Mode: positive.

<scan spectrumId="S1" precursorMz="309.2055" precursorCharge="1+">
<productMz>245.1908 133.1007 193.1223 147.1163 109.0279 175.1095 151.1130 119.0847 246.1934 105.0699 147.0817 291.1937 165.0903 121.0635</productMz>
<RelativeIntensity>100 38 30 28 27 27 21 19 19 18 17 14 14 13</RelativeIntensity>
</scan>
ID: The ion is C18H29O4+. It comes off at 5.5 min.
Peak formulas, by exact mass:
m/z 291.1937 C18H27O3+
m/z 245.1908 C17H25O+
m/z 193.1223 C12H17O2+
m/z 165.0903 C10H13O2+
m/z 147.1163 C11H15+
m/z 119.0847 C9H11+
m/z 109.0279 C6H5O2+
m/z 105.0699 C8H9+

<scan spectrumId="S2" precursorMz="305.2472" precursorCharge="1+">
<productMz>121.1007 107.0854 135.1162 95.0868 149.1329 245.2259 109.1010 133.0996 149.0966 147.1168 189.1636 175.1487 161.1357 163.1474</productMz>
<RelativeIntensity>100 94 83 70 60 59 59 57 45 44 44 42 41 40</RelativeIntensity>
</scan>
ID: The ion is C20H33O2+. It comes off at 3.6 min.
Peak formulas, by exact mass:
m/z 245.2259 C18H29+
m/z 189.1636 C14H21+
m/z 175.1487 C13H19+
m/z 163.1474 C12H19+
m/z 149.1329 C11H17+
m/z 149.0966 C10H13O+
m/z 147.1168 C11H15+
m/z 135.1162 C10H15+
m/z 109.1010 C8H13+
m/z 107.0854 C8H11+

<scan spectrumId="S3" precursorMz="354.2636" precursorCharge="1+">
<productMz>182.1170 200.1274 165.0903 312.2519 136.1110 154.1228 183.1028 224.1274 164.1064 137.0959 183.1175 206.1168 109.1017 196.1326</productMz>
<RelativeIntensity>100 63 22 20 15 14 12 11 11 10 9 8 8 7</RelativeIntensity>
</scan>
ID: The ion is C20H36NO4+. It comes off at 6.1 min.
Peak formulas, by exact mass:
m/z 312.2519 C18H34NO3+
m/z 224.1274 C12H18NO3+
m/z 200.1274 C10H18NO3+
m/z 196.1326 C11H18NO2+
m/z 182.1170 C10H16NO2+
m/z 165.0903 C10H13O2+
m/z 164.1064 C10H14NO+
m/z 154.1228 C9H16NO+
m/z 137.0959 C9H13O+
m/z 136.1110 C9H14N+
m/z 109.1017 C8H13+

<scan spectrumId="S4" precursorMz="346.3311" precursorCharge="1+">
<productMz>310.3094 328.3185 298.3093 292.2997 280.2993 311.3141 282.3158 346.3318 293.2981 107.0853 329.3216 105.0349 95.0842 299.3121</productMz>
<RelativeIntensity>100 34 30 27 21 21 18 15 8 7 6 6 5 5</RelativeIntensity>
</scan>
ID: C20H44NO3+; most likely C20H43NO3 as [M+H]+. No structure assigned. It comes off at 6.1 min.
Peak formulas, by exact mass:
m/z 346.3318 precursor
m/z 310.3094 C20H40NO+
m/z 298.3093 C19H40NO+
m/z 292.2997 C20H38N+
m/z 282.3158 C19H40N+
m/z 280.2993 C19H38N+
m/z 107.0853 C8H11+

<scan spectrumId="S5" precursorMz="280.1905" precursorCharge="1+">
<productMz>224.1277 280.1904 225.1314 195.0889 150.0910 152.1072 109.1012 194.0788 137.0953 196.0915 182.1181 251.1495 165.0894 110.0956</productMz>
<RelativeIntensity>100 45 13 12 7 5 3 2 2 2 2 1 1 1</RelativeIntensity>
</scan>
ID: C16H26NO3+; most likely C16H25NO3 as [M+H]+. No structure assigned. It comes off at 6.0 min.
Peak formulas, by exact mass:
m/z 280.1904 precursor
m/z 224.1277 C12H18NO3+
m/z 195.0889 C10H13NO3+•
m/z 152.1072 C9H14NO+
m/z 150.0910 C9H12NO+

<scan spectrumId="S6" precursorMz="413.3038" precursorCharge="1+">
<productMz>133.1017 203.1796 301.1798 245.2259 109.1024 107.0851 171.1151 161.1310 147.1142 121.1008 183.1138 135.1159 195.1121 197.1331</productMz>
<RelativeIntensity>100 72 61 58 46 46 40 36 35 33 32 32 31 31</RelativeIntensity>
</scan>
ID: The ion is C27H41O3+. Likely class: Steroids and steroid derivatives. It comes off at 4.2 min.
Peak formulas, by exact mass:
m/z 301.1798 C19H25O3+
m/z 245.2259 C18H29+
m/z 203.1796 C15H23+
m/z 197.1331 C15H17+
m/z 135.1159 C10H15+
m/z 107.0851 C8H11+

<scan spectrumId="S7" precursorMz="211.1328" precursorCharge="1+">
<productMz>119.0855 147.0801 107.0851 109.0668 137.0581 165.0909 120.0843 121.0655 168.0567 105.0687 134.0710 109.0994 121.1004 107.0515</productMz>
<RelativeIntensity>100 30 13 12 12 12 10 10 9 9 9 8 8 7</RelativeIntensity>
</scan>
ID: The ion is C12H19O3+. It comes off at 3.0 min.
Peak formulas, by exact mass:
m/z 165.0909 C10H13O2+
m/z 147.0801 C10H11O+
m/z 121.0655 C8H9O+
m/z 119.0855 C9H11+
m/z 107.0851 C8H11+

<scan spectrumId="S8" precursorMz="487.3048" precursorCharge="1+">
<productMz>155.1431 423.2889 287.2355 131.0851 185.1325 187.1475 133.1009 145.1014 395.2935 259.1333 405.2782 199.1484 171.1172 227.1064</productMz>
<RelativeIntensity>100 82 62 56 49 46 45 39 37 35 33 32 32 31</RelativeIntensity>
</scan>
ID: The ion is C29H43O6+. It comes off at 4.8 min.
Peak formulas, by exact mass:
m/z 423.2889 C28H39O3+
m/z 405.2782 C28H37O2+
m/z 395.2935 C27H39O2+
m/z 287.2355 C20H31O+
m/z 259.1333 C16H19O3+
m/z 227.1064 C15H15O2+
m/z 199.1484 C15H19+
m/z 187.1475 C14H19+
m/z 185.1325 C14H17+
m/z 171.1172 C13H15+
m/z 155.1431 C10H19O+
m/z 131.0851 C10H11+

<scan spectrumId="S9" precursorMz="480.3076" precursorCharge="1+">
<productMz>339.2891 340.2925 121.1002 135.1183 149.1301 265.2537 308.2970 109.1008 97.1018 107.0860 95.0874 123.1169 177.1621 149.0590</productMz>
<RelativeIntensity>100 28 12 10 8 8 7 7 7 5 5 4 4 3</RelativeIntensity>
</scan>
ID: LPE 18:1, C23H46NO7P, [M+H]+; lysophosphatidylethanolamine by its class-specific fragments. Double-bond position and branching are not determined. It comes off at 6.0 min.
Peak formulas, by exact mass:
m/z 339.2891 C21H39O3+
m/z 265.2537 C18H33O+
m/z 123.1169 C9H15+
m/z 109.1008 C8H13+
m/z 107.0860 C8H11+
m/z 97.1018 C7H13+

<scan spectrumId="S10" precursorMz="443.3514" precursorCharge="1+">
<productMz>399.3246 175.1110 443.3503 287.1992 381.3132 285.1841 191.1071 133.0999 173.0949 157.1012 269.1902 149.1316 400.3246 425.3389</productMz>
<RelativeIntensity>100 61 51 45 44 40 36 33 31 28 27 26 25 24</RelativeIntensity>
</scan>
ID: The ion is C29H47O3+. Likely class: Steroids and steroid derivatives. It comes off at 5.7 min.
Peak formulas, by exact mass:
m/z 443.3503 precursor
m/z 425.3389 C29H45O2+
m/z 399.3246 C27H43O2+
m/z 381.3132 C27H41O+
m/z 287.1992 C19H27O2+
m/z 285.1841 C19H25O2+
m/z 269.1902 C19H25O+
m/z 191.1071 C12H15O2+
m/z 175.1110 C12H15O+
m/z 157.1012 C12H13+
m/z 149.1316 C11H17+

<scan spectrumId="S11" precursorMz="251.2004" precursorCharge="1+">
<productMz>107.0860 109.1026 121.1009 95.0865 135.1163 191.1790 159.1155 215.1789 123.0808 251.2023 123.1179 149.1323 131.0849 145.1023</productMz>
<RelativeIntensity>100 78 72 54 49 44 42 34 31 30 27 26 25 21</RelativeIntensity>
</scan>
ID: C16H27O2+; most likely C16H26O2 as [M+H]+. No structure assigned. It comes off at 3.8 min.
Peak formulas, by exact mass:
m/z 251.2023 precursor
m/z 215.1789 C16H23+
m/z 191.1790 C14H23+
m/z 149.1323 C11H17+
m/z 135.1163 C10H15+
m/z 131.0849 C10H11+
m/z 123.0808 C8H11O+
m/z 107.0860 C8H11+
Candidates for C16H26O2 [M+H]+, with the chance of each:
Sclareolide, CC1(C)CCCC2(C)C1CCC1(C)OC(=O)CC12 0.16
something else 0.84

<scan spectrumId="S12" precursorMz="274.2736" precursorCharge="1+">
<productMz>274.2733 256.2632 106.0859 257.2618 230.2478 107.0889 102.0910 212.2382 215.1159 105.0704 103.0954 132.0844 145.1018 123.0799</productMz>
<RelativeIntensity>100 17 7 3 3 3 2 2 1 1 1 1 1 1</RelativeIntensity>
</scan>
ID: The ion is C16H36NO2+. It comes off at 4.9 min.
Peak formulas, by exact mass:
m/z 274.2733 precursor
m/z 256.2632 C16H34NO+
m/z 230.2478 C14H32NO+
m/z 106.0859 C4H12NO2+
m/z 102.0910 C5H12NO+
Candidates, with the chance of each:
Palmitic acid, CCCCCCCCCCCCCCCC(=O)O as [M+NH4]+ 0.21
Lauryldiethanolamine, CCCCCCCCCCCCN(CCO)CCO as [M+H]+ 0.07
something else 0.72

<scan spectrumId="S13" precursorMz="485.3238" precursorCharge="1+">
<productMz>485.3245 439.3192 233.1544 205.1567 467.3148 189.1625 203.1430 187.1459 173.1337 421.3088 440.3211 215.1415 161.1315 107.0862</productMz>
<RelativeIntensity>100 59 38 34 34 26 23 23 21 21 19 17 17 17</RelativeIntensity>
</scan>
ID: C30H45O5+; most likely C30H44O5 as [M+H]+. No structure assigned. Likely class: Prenol lipids. It comes off at 5.4 min.
Peak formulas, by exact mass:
m/z 485.3245 precursor
m/z 467.3148 C30H43O4+
m/z 439.3192 C29H43O3+
m/z 421.3088 C29H41O2+
m/z 233.1544 C15H21O2+
m/z 203.1430 C14H19O+
m/z 161.1315 C12H17+
m/z 107.0862 C8H11+

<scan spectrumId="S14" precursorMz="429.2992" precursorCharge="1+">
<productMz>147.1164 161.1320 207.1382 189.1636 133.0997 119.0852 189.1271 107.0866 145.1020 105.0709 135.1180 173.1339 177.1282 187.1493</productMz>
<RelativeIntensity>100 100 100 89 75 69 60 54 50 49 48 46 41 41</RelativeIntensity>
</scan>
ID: The ion is C27H41O4+. Likely class: Prenol lipids. It comes off at 5.4 min.
Peak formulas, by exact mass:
m/z 207.1382 C13H19O2+
m/z 189.1636 C14H21+
m/z 189.1271 C13H17O+
m/z 177.1282 C12H17O+
m/z 161.1320 C12H17+
m/z 147.1164 C11H15+
m/z 119.0852 C9H11+

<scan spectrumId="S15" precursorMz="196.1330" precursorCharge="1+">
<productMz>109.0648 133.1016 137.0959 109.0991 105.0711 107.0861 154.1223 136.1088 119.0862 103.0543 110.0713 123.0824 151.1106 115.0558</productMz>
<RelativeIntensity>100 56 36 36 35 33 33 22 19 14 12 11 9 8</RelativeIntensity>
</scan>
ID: The ion is C11H18NO2+. It comes off at 3.0 min.
Peak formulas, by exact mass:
m/z 154.1223 C9H16NO+
m/z 137.0959 C9H13O+
m/z 119.0862 C9H11+
m/z 109.0648 C7H9O+
m/z 107.0861 C8H11+
m/z 103.0543 C8H7+

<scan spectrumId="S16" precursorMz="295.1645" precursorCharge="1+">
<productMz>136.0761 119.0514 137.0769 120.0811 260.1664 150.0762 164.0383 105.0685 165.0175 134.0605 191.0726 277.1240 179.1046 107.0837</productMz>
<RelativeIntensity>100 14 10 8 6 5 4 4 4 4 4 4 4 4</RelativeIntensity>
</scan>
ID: C15H23N2O4+; most likely C15H22N2O4 as [M+H]+. No structure assigned. Likely class: Carboxylic acids and derivatives. It comes off at 1.5 min.
Peak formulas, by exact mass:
m/z 165.0175 C8H5O4+
m/z 150.0762 C5H12NO4+
m/z 136.0761 C8H10NO+
m/z 134.0605 C8H8NO+
m/z 120.0811 C8H10N+

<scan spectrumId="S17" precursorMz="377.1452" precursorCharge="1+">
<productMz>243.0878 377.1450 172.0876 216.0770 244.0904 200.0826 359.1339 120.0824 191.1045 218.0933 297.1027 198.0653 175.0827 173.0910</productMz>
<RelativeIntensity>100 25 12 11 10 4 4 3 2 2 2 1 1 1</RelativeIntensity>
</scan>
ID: Level 2: Riboflavin | C17H20N4O6 | [M+H]+ | Cc1cc2nc3c(=O)[nH]c(=O)nc-3n(CC(O)C(O)C(O)CO)c2cc1C. Class: Pteridines and derivatives. It comes off at 2.7 min.
Peak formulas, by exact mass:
m/z 377.1450 precursor
m/z 359.1339 C17H19N4O5+
m/z 243.0878 C12H11N4O2+ (*n1c2nc(=O)[nH]c(=O)c-2nc2cc(C)c(C)cc21)
m/z 200.0826 C11H10N3O+
m/z 198.0653 C11H8N3O+
m/z 172.0876 C10H10N3+

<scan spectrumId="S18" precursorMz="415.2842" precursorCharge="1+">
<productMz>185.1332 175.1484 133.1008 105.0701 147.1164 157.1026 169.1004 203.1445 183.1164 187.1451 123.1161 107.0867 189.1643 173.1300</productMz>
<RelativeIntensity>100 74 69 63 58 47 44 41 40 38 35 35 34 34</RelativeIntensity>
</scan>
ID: The ion is C26H39O4+. It comes off at 5.1 min.
Peak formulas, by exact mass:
m/z 189.1643 C14H21+
m/z 185.1332 C14H17+
m/z 183.1164 C14H15+
m/z 175.1484 C13H19+
m/z 169.1004 C13H13+
m/z 147.1164 C11H15+
m/z 123.1161 C9H15+
m/z 105.0701 C8H9+

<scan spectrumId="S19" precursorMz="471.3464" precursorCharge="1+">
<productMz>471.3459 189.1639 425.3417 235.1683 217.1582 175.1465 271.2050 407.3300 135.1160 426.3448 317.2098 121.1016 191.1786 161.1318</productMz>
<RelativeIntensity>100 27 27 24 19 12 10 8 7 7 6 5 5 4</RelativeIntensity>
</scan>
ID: Tentative: enoxolone (C30H46O4, [M+H]+), C1(=O)C=C2C3CC(C)(C(=O)O)CCC3(C)CCC2(C)C2(C)CCC3C(C)(C)C(O)CCC3(C)C12, or a close isomer. Could also be CC1(C(=O)O)CCC2(C)CCC3(C)C(=C2C1)CC(=O)C1C2(C)CCC(O)C(C)(C)C2CCC13C. Compound class: Prenol lipids. It comes off at 6.2 min.
Peak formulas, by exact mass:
m/z 471.3459 precursor
m/z 425.3417 C29H45O2+
m/z 407.3300 C29H43O+
m/z 317.2098 C20H29O3+
m/z 271.2050 C19H27O+
m/z 235.1683 C15H23O2+
m/z 217.1582 C15H21O+
m/z 191.1786 C14H23+
m/z 189.1639 C14H21+
m/z 161.1318 C12H17+
m/z 135.1160 C10H15+

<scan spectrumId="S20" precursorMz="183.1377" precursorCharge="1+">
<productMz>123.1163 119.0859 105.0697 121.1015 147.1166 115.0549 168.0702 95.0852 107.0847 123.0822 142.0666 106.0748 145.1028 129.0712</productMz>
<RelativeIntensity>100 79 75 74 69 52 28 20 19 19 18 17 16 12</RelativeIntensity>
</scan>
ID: The ion is C11H19O2+. It comes off at 2.8 min.
Peak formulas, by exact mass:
m/z 147.1166 C11H15+
m/z 123.1163 C9H15+
m/z 119.0859 C9H11+
m/z 107.0847 C8H11+
m/z 105.0697 C8H9+
m/z 95.0852 C7H11+

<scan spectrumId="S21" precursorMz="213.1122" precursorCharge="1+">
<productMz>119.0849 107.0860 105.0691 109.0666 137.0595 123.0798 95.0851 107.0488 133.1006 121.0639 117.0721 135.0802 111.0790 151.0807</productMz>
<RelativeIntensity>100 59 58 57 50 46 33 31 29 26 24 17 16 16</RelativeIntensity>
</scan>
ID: The ion is C11H17O4+. It comes off at 1.1 min.
Peak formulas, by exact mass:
m/z 137.0595 C8H9O2+
m/z 135.0802 C9H11O+
m/z 123.0798 C8H11O+
m/z 121.0639 C8H9O+
m/z 119.0849 C9H11+
m/z 107.0860 C8H11+
m/z 107.0488 C7H7O+
m/z 105.0691 C8H9+
m/z 95.0851 C7H11+

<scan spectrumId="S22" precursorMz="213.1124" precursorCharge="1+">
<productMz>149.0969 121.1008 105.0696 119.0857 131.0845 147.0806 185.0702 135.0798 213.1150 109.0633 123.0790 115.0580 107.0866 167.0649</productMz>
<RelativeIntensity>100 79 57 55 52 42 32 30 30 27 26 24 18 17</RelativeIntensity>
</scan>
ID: The ion is C11H17O4+. It comes off at 2.6 min.
Peak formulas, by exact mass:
m/z 149.0969 C10H13O+
m/z 147.0806 C10H11O+
m/z 135.0798 C9H11O+
m/z 131.0845 C10H11+
m/z 119.0857 C9H11+
m/z 105.0696 C8H9+

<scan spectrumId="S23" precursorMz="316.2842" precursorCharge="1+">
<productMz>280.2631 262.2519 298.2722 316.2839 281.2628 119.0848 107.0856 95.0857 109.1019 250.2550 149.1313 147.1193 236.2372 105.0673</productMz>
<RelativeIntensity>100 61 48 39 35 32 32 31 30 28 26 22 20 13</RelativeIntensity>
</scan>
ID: The ion is C18H38NO3+. It comes off at 5.3 min.
Peak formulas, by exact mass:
m/z 316.2839 precursor
m/z 298.2722 C18H36NO2+
m/z 280.2631 C18H34NO+
m/z 262.2519 C18H32N+
m/z 236.2372 C16H30N+
m/z 119.0848 C9H11+
m/z 109.1019 C8H13+
m/z 107.0856 C8H11+
m/z 95.0857 C7H11+

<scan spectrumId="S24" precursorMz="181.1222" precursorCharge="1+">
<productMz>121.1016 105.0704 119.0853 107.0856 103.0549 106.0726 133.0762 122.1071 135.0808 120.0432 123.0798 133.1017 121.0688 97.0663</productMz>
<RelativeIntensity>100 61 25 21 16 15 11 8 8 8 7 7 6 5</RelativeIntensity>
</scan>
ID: The ion is C11H17O2+. It comes off at 2.5 min.
Peak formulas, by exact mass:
m/z 135.0808 C9H11O+
m/z 123.0798 C8H11O+
m/z 119.0853 C9H11+
m/z 107.0856 C8H11+
m/z 105.0704 C8H9+
m/z 103.0549 C8H7+

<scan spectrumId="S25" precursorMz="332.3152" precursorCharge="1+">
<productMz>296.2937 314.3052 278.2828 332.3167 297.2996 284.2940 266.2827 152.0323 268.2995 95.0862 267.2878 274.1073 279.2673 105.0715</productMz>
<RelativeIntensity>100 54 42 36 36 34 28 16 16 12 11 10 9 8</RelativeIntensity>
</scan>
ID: C19H42NO3+; most likely C19H41NO3 as [M+H]+. No structure assigned. It comes off at 5.8 min.
Peak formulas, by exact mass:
m/z 332.3167 precursor
m/z 314.3052 C19H40NO2+
m/z 296.2937 C19H38NO+
m/z 284.2940 C18H38NO+
m/z 279.2673 C19H35O+
m/z 278.2828 C19H36N+
m/z 268.2995 C18H38N+
m/z 266.2827 C18H36N+
m/z 95.0862 C7H11+

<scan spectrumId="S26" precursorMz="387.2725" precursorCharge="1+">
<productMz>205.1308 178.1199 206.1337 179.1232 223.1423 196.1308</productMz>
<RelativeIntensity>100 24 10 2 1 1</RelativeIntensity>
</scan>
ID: The ion is C20H36N4NaO2+. It comes off at 3.5 min.
Peak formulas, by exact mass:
m/z 205.1308 C10H18N2NaO+
m/z 178.1199 C9H17NNaO+

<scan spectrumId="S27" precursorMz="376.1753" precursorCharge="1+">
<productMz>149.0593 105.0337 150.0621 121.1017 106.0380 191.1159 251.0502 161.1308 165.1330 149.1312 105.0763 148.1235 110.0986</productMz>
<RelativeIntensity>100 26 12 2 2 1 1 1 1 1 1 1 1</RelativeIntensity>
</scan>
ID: Triethylene glycol dibenzoate, O=C(OCCOCCOCCOC(=O)c1ccccc1)c1ccccc1; C20H22O6, [M+NH4]+. No standard was run. Likely class: Benzene and substituted derivatives. It comes off at 5.6 min.
Peak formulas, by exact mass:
m/z 149.0593 C9H9O2+ (*CCOC(=O)c1ccccc1)
m/z 105.0337 C7H5O+ benzoyl
Candidates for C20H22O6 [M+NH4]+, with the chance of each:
Triethylene glycol dibenzoate, O=C(OCCOCCOCCOC(=O)c1ccccc1)c1ccccc1 0.97
something else 0.03

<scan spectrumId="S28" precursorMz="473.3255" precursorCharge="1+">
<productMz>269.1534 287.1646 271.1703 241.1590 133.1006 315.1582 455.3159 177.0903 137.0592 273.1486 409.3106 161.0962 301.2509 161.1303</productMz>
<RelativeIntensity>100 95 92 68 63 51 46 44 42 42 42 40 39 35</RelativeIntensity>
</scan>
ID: The ion is C29H45O5+. It comes off at 5.5 min.
Peak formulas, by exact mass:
m/z 455.3159 C29H43O4+
m/z 409.3106 C28H41O2+
m/z 315.1582 C19H23O4+
m/z 301.2509 C21H33O+
m/z 287.1646 C18H23O3+
m/z 273.1486 C17H21O3+
m/z 271.1703 C18H23O2+
m/z 269.1534 C18H21O2+
m/z 241.1590 C17H21O+
m/z 177.0903 C11H13O2+
m/z 161.0962 C11H13O+
m/z 137.0592 C8H9O2+

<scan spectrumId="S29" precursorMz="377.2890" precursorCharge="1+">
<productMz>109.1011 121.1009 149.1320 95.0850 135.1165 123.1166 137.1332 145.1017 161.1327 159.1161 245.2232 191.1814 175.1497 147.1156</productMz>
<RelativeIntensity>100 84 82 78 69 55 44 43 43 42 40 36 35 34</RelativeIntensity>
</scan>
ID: The ion is C20H41O6+. This ion alone may not settle the call. It comes off at 3.7 min.
Peak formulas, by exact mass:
m/z 161.1327 C12H17+
m/z 159.1161 C12H15+
m/z 149.1320 C11H17+
m/z 137.1332 C10H17+
m/z 135.1165 C10H15+
m/z 123.1166 C9H15+
m/z 109.1011 C8H13+
m/z 95.0850 C7H11+

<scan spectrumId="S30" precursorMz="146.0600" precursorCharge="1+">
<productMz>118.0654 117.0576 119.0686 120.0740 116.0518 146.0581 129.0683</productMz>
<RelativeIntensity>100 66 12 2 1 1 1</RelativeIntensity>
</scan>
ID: The ion is C9H8NO+. It comes off at 3.1 min.
Peak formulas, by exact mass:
m/z 118.0654 C8H8N+
m/z 117.0576 C8H7N+•

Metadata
Species: Atta texana
Mass spectrometer: maXis
Extract: dichloromethane-methanol (2:1)
Method: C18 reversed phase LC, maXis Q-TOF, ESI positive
Setting: fungus garden layer A
Material: fungus garden
Title: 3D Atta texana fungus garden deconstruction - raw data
Keywords: Atta texana, Fungus-growing Atta texana
